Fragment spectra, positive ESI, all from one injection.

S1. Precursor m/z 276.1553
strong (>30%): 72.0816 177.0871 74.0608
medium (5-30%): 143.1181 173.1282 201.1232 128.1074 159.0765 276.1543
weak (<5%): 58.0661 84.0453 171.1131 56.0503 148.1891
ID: C11H22N3O5+; most likely C11H21N3O5 as [M+H]+. No structure assigned. Eluted at 2.3 min.
Possible structures for C11H21N3O5 [M+H]+ (probability): 0.44 Val-Thr-Gly, CC(C)C(N)C(=O)NC(C(=O)NCC(=O)O)C(C)O | 0.56 none of these
Fragment ions: 72.0816 C4H10N+ | 74.0608 C3H8NO+ | 128.1074 C7H14NO+ | 143.1181 C7H15N2O+ | 159.0765 C6H11N2O3+ | 173.1282 C8H17N2O2+ | 177.0871 C6H13N2O4+ (C5H9NO lost) | 201.1232 C9H17N2O3+ (C2H5NO2 lost) | 276.1543 precursor

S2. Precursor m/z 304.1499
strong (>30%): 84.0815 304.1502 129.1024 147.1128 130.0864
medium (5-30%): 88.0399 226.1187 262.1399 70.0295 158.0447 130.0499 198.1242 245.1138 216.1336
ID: C12H22N3O6+; most likely C12H21N3O6 as [M+H]+. No structure assigned. Eluted at 2.1 min.
Fragment ions: 70.0295 C3H4NO+ | 84.0815 C5H10N+ | 88.0399 C3H6NO2+ | 129.1024 C6H13N2O+ | 130.0499 C5H8NO3+ | 130.0864 C6H12NO2+ | 147.1128 C6H15N2O2+ | 158.0447 C6H8NO4+ | 198.1242 C9H16N3O2+ | 226.1187 C10H16N3O3+ (C2H6O3 lost) | 245.1138 C10H17N2O5+ (C2H5NO lost) | 262.1399 C10H20N3O5+ (C2H2O lost) | 304.1502 precursor

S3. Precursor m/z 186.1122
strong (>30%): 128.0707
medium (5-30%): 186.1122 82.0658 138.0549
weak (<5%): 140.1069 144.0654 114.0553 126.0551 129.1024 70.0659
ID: Composition C9H16NO3+; not identified further. Eluted at 2.6 min.
Fragment ions: 82.0658 C5H8N+ | 128.0707 C6H10NO2+ (C3H6O lost) | 138.0549 C7H8NO2+ (C2H8O lost) | 186.1122 precursor

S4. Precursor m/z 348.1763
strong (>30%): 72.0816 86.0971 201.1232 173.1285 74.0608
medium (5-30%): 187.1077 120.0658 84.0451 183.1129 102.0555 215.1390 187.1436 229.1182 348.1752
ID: C14H26N3O7+; most likely C14H25N3O7 as [M+H]+. No structure assigned. Eluted at 2.5 min.
Fragment ions: 72.0816 C4H10N+ | 74.0608 C3H8NO+ | 84.0451 C4H6NO+ | 86.0971 C5H12N+ | 102.0555 C4H8NO2+ | 120.0658 C4H10NO3+ | 173.1285 C8H17N2O2+ | 183.1129 C9H15N2O2+ | 187.1077 C8H15N2O3+ | 201.1232 C9H17N2O3+ | 215.1390 C10H19N2O3+ | 229.1182 C10H17N2O4+ | 348.1752 precursor

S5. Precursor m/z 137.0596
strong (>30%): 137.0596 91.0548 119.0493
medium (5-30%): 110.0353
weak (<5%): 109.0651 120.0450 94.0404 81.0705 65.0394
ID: Composition C8H9O2+; not identified further. Eluted at 2.4 min.
Fragment ions: 91.0548 C7H7+ (CH2O2 lost) | 109.0651 C7H9O+ (CO lost) | 119.0493 C8H7O+ (H2O lost) | 137.0596 precursor

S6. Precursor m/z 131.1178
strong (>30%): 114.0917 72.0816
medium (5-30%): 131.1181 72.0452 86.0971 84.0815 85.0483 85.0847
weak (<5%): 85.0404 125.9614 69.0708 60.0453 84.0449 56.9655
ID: C6H14N2O, seen as [M+H]+. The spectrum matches N-acetylputrescine, CC(=O)NCCCCN (MSI level 2). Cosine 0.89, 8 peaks. Eluted at 2.1 min.
Fragment ions: 60.0453 C2H6NO+ (C4H9N lost) | 72.0452 C3H6NO+ (C3H9N lost) | 72.0816 C4H10N+ (*CCCCN) | 84.0815 C5H10N+ (CH5NO lost) | 86.0971 C5H12N+ (CH3NO lost) | 114.0917 C6H12NO+ (NH3 lost) | 131.1181 precursor

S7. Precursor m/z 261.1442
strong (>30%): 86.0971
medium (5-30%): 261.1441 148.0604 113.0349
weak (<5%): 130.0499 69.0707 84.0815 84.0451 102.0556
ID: Neutral formula C11H20N2O5 ([M+H]+); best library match Leu-Glu, SMILES CC(C)CC(N)C(=O)NC(CCC(=O)O)C(=O)O. Alternative with the same formula: Isoleucylglutamate (CCC(C)C(N)C(=O)NC(CCC(=O)O)C(=O)O). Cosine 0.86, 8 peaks. Eluted at 2.5 min.
Fragment ions: 69.0707 C5H9+ | 84.0451 C4H6NO+ | 84.0815 C5H10N+ | 86.0971 C5H12N+ | 102.0556 C4H8NO2+ | 130.0499 C5H8NO3+ | 148.0604 C5H10NO4+ | 261.1441 precursor

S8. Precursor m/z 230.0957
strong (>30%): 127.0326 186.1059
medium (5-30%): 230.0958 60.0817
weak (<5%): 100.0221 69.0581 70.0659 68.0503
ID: Level 2: Ergothioneine | C9H15N3O2S | [M+H]+ | C[N+](C)(C)C(Cc1c[nH]c(=S)[nH]1)C(=O)[O-]. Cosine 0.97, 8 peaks. Eluted at 2.1 min.
Fragment ions: 60.0817 C3H10N+ protonated trimethylamine | 68.0503 C4H6N+ | 100.0221 C4H6NS+ | 127.0326 C5H7N2S+ | 186.1059 C8H16N3S+ (CO2 lost) | 230.0958 precursor

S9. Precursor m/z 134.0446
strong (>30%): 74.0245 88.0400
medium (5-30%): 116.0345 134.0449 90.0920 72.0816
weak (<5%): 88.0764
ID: Aspartic acid, NC(CC(=O)O)C(=O)O; C4H7NO4, [M+H]+. No standard was run. Eluted at 2.0 min.
Possible structures for C4H7NO4 [M+H]+ (probability): 0.97 Aspartic acid, NC(CC(=O)O)C(=O)O | 0.03 none of these
Fragment ions: 74.0245 C2H4NO2+ (C2H4O2 lost) | 88.0400 C3H6NO2+ (CH2O2 lost) | 116.0345 C4H6NO3+ (H2O lost) | 134.0449 precursor

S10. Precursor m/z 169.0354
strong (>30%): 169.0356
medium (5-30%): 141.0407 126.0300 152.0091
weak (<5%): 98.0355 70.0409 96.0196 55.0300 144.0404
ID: Uric acid, C5H4N4O3, [M+H]+, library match (level 2). SMILES O=c1[nH]c(=O)c2[nH]c(=O)[nH]c2[nH]1. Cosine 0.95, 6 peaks. Eluted at 2.3 min.
Fragment ions: 55.0300 C2H3N2+ | 96.0196 C3H2N3O+ (C2H3NO2 lost) | 98.0355 C3H4N3O+ (C2HNO2 lost) | 126.0300 C4H4N3O2+ (HNCO lost) | 141.0407 C4H5N4O2+ (CO lost) | 169.0356 precursor

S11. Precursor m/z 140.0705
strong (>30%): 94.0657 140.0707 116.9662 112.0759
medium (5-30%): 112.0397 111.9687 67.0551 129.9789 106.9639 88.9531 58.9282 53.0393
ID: Composition C7H10NO2+; not identified further. Eluted at 2.7 min.
Fragment ions: 53.0393 C4H5+ (C3H5NO2 lost) | 67.0551 C5H7+ (C2H3NO2 lost) | 94.0657 C6H8N+ (CH2O2 lost) | 112.0397 C5H6NO2+ (C2H4 lost) | 112.0759 C6H10NO+ (CO lost) | 140.0707 precursor

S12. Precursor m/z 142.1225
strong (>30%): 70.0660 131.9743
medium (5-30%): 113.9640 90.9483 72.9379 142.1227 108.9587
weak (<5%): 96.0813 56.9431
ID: Composition C8H16NO+; not identified further. Eluted at 3.4 min.
Fragment ions: 70.0660 C4H8N+ (C4H8O lost) | 142.1227 precursor

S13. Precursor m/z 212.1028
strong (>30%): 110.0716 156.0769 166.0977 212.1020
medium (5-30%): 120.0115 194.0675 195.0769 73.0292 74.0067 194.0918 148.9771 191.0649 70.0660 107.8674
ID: C9H14N3O3+; most likely C9H13N3O3 as [M+H]+. No structure assigned. Likely class: Carboxylic acids and derivatives. Eluted at 2.3 min.
Fragment ions: 70.0660 C4H8N+ | 73.0292 C3H5O2+ | 110.0716 C5H8N3+ | 156.0769 C6H10N3O2+ (C3H4O lost) | 166.0977 C8H12N3O+ (CH2O2 lost) | 195.0769 C9H11N2O3+ (NH3 lost) | 212.1020 precursor

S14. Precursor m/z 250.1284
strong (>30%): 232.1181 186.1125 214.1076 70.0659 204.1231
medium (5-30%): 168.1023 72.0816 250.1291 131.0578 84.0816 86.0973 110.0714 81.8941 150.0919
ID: C10H20NO6+; most likely C10H19NO6 as [M+H]+. No structure assigned. Eluted at 2.4 min.
Possible structures for C10H19NO6 [M+H]+ (probability): 0.14 CC(C)C(NCC1(O)OCC(O)C1O)C(=O)O (in silico) | 0.13 CC(C)C(NCC(=O)C(O)C(O)CO)C(=O)O | 0.04 O=C(O)CCCCNCC1(O)OCC(O)C1O | 0.69 none of these
Fragment ions: 70.0659 C4H8N+ | 72.0816 C4H10N+ | 84.0816 C5H10N+ | 86.0973 C5H12N+ | 150.0919 C9H12NO+ | 168.1023 C9H14NO2+ (CH6O4 lost) | 186.1125 C9H16NO3+ (CH2O2 + H2O lost) | 204.1231 C9H18NO4+ (CH2O2 lost) | 214.1076 C10H16NO4+ (2 H2O lost) | 232.1181 C10H18NO5+ (H2O lost) | 250.1291 precursor

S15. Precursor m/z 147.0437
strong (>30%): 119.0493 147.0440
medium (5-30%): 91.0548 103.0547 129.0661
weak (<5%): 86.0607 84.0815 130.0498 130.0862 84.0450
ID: Composition C9H7O2+; not identified further. Eluted at 2.5 min.
Fragment ions: 91.0548 C7H7+ (C2O2 lost) | 103.0547 C8H7+ (CO2 lost) | 119.0493 C8H7O+ (CO lost) | 147.0440 precursor

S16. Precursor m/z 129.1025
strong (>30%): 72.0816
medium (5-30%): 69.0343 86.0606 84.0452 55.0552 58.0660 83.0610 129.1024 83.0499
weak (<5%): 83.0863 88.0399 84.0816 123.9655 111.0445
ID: Composition C6H13N2O+; not identified further. May be an in-source fragment. Eluted at 3.1 min.
Fragment ions: 55.0552 C4H7+ (C2H6N2O lost) | 58.0660 C3H8N+ (C3H5NO lost) | 69.0343 C4H5O+ (C2H8N2 lost) | 72.0816 C4H10N+ (C2H3NO lost) | 83.0499 C5H7O+ (CH6N2 lost) | 83.0610 C4H7N2+ (C2H6O lost) | 84.0452 C4H6NO+ (C2H7N lost) | 86.0606 C4H8NO+ (C2H5N lost) | 129.1024 precursor

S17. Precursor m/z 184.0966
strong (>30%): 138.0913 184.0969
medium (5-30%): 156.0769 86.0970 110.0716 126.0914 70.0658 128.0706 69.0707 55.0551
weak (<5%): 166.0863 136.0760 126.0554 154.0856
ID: Composition C9H14NO3+; not identified further. Likely class: Carboxylic acids and derivatives. Eluted at 2.5 min.
Fragment ions: 55.0551 C4H7+ | 69.0707 C5H9+ | 70.0658 C4H8N+ | 86.0970 C5H12N+ (C4H2O3 lost) | 126.0914 C7H12NO+ (C2H2O2 lost) | 128.0706 C6H10NO2+ (C3H4O lost) | 138.0913 C8H12NO+ (CH2O2 lost) | 166.0863 C9H12NO2+ (H2O lost) | 184.0969 precursor

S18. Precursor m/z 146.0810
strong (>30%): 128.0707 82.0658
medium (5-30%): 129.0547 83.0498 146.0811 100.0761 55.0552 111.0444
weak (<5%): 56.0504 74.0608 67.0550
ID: C6H12NO3+; most likely C6H11NO3 as [M+H]+. No structure assigned. Eluted at 2.4 min.
Possible structures for C6H11NO3 [M+H]+ (probability): 0.10 5-oxo-norleucine, CC(=O)CCC(N)C(=O)O | 0.05 Allysine, NC(CCCC=O)C(=O)O | 0.85 none of these
Fragment ions: 55.0552 C4H7+ (C2H5NO3 lost) | 82.0658 C5H8N+ (CH2O2 + H2O lost) | 83.0498 C5H7O+ (CH5NO2 lost) | 100.0761 C5H10NO+ (CH2O2 lost) | 111.0444 C6H7O2+ (H2O + NH3 lost) | 128.0707 C6H10NO2+ (H2O lost) | 129.0547 C6H9O3+ (NH3 lost) | 146.0811 precursor

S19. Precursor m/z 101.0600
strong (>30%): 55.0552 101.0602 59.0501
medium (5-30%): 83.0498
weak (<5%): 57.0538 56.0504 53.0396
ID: C5H9O2+; most likely C5H8O2 as [M+H]+. No structure assigned. Eluted at 2.1 min.
Possible structures for C5H8O2 [M+H]+ (probability): 0.33 5-valerolactone, O=C1CCCCO1 | 0.05 Gamma-Valerolactone, CC1CCC(=O)O1 | 0.62 none of these
Fragment ions: 55.0552 C4H7+ (CH2O2 lost) | 59.0501 C3H7O+ (C2H2O lost) | 83.0498 C5H7O+ (H2O lost) | 101.0602 precursor

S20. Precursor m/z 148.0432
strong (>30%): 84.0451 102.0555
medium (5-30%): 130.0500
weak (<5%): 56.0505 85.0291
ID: Composition C5H10NO2S+; not identified further. Eluted at 2.0 min.
Fragment ions: 84.0451 C4H6NO+ (CH4OS lost) | 102.0555 C4H8NO2+ (CH2S lost)

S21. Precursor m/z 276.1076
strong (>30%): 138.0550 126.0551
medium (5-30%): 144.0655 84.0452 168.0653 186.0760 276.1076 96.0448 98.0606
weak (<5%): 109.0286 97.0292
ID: Composition C11H18NO7+; not identified further. Eluted at 3.2 min.
Fragment ions: 84.0452 C4H6NO+ | 96.0448 C5H6NO+ | 98.0606 C5H8NO+ | 126.0551 C6H8NO2+ | 138.0550 C7H8NO2+ | 144.0655 C6H10NO3+ | 168.0653 C8H10NO3+ | 186.0760 C8H12NO4+ (C3H6O3 lost) | 276.1076 precursor

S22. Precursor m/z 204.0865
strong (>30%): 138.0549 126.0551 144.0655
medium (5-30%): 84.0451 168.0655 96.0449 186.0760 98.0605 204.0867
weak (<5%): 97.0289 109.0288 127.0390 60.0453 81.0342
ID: Composition C8H14NO5+; not identified further. Eluted at 2.1 min.
Fragment ions: 84.0451 C4H6NO+ | 96.0449 C5H6NO+ | 97.0289 C5H5O2+ | 98.0605 C5H8NO+ | 126.0551 C6H8NO2+ (C2H6O3 lost) | 138.0549 C7H8NO2+ (CH6O3 lost) | 144.0655 C6H10NO3+ (C2H4O2 lost) | 168.0655 C8H10NO3+ (2 H2O lost) | 186.0760 C8H12NO4+ (H2O lost) | 204.0867 precursor

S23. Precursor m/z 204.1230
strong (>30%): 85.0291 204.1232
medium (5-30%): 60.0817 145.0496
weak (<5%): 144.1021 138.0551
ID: Composition C9H18NO4+; not identified further. Likely class: Carboxylic acids and derivatives. Eluted at 2.3 min.
Fragment ions: 60.0817 C3H10N+ | 85.0291 C4H5O2+ | 145.0496 C6H9O4+ (C3H9N lost) | 204.1232 precursor

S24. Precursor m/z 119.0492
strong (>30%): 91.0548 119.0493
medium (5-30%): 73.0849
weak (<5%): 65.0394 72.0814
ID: Composition C8H7O+; not identified further. Eluted at 2.5 min.
Possible structures for C8H8O2 [M+H-H2O]+ (probability): 0.30 Phenylacetic acid, O=C(O)Cc1ccccc1 | 0.70 none of these
Fragment ions: 65.0394 C5H5+ (C3H2O lost) | 91.0548 C7H7+ (CO lost) | 119.0493 precursor

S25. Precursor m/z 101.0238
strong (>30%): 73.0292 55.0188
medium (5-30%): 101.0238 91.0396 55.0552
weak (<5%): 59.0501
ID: Composition C4H5O3+; not identified further. Eluted at 3.2 min.
Possible structures for C4H6O4 [M+H-H2O]+ (probability): 0.30 Succinic acid, O=C(O)CCC(=O)O | 0.06 Methylmalonic acid, CC(C(=O)O)C(=O)O | 0.64 none of these
Fragment ions: 55.0188 C3H3O+ (CH2O2 lost) | 73.0292 C3H5O2+ (CO lost) | 101.0238 precursor

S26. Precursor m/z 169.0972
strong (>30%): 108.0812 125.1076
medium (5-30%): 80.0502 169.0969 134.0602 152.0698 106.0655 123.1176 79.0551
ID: Composition C8H13N2O2+; not identified further. Eluted at 4.0 min.
Fragment ions: 79.0551 C6H7+ (C2H6N2O2 lost) | 80.0502 C5H6N+ (C3H7NO2 lost) | 106.0655 C7H8N+ (CH5NO2 lost) | 108.0812 C7H10N+ (CH3NO2 lost) | 125.1076 C7H13N2+ (CO2 lost) | 134.0602 C8H8NO+ (H2O + NH3 lost) | 169.0969 precursor

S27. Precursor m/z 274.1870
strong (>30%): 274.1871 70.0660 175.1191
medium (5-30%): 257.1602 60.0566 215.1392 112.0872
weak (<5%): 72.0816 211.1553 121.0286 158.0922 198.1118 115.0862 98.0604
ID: C11H24N5O3+; most likely C11H23N5O3 as [M+H]+. No structure assigned. Eluted at 2.1 min.
Possible structures for C11H23N5O3 [M+H]+ (probability): 0.20 Arg-Val, CC(C)C(NC(=O)C(N)CCCNC(=N)N)C(=O)O | 0.80 none of these
Fragment ions: 70.0660 C4H8N+ | 72.0816 C4H10N+ | 98.0604 C5H8NO+ | 112.0872 C5H10N3+ | 115.0862 C5H11N2O+ | 121.0286 C7H5O2+ | 158.0922 C6H12N3O2+ | 175.1191 C6H15N4O2+ (C5H9NO lost) | 211.1553 C10H19N4O+ (CH5NO2 lost) | 215.1392 C10H19N2O3+ (CH5N3 lost) | 274.1871 precursor

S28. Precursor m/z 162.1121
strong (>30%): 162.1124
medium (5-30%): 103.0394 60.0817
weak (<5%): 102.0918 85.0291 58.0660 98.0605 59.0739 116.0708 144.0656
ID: Composition C7H16NO3+; not identified further. Eluted at 2.0 min.
Fragment ions: 58.0660 C3H8N+ | 60.0817 C3H10N+ | 85.0291 C4H5O2+ (C3H11NO lost) | 98.0605 C5H8NO+ (C2H8O2 lost) | 102.0918 C5H12NO+ (C2H4O2 lost) | 103.0394 C4H7O3+ (C3H9N lost) | 116.0708 C5H10NO2+ (C2H6O lost) | 162.1124 precursor

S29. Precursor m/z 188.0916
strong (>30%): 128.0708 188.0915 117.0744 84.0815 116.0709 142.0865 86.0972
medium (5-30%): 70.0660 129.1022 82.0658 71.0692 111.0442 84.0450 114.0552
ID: Composition C8H14NO4+; not identified further. Eluted at 2.3 min.
Fragment ions: 70.0660 C4H8N+ | 82.0658 C5H8N+ | 84.0450 C4H6NO+ | 84.0815 C5H10N+ | 86.0972 C5H12N+ | 111.0442 C6H7O2+ (C2H7NO2 lost) | 114.0552 C5H8NO2+ (C3H6O2 lost) | 116.0709 C5H10NO2+ (C3H4O2 lost) | 128.0708 C6H10NO2+ (C2H4O2 lost) | 142.0865 C7H12NO2+ (CH2O2 lost) | 188.0915 precursor

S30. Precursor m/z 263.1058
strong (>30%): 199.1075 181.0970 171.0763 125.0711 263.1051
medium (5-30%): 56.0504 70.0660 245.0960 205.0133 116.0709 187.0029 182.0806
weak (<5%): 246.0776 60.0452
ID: C10H19N2O4S+; most likely C10H18N2O4S as [M+H]+. No structure assigned. Eluted at 2.4 min.
Possible structures for C10H18N2O4S [M+H]+ (probability): 0.17 CS(=O)CCC(N)C(=O)N1CCCC1C(=O)O (in silico) | 0.83 none of these
Fragment ions: 56.0504 C3H6N+ | 60.0452 C2H6NO+ | 70.0660 C4H8N+ | 116.0709 C5H10NO2+ | 125.0711 C6H9N2O+ | 171.0763 C7H11N2O3+ (C3H8OS lost) | 181.0970 C9H13N2O2+ (CH6O2S lost) | 199.1075 C9H15N2O3+ (CH4OS lost) | 245.0960 C10H17N2O3S+ (H2O lost) | 263.1051 precursor

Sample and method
MS platform: Q Exactive
Sample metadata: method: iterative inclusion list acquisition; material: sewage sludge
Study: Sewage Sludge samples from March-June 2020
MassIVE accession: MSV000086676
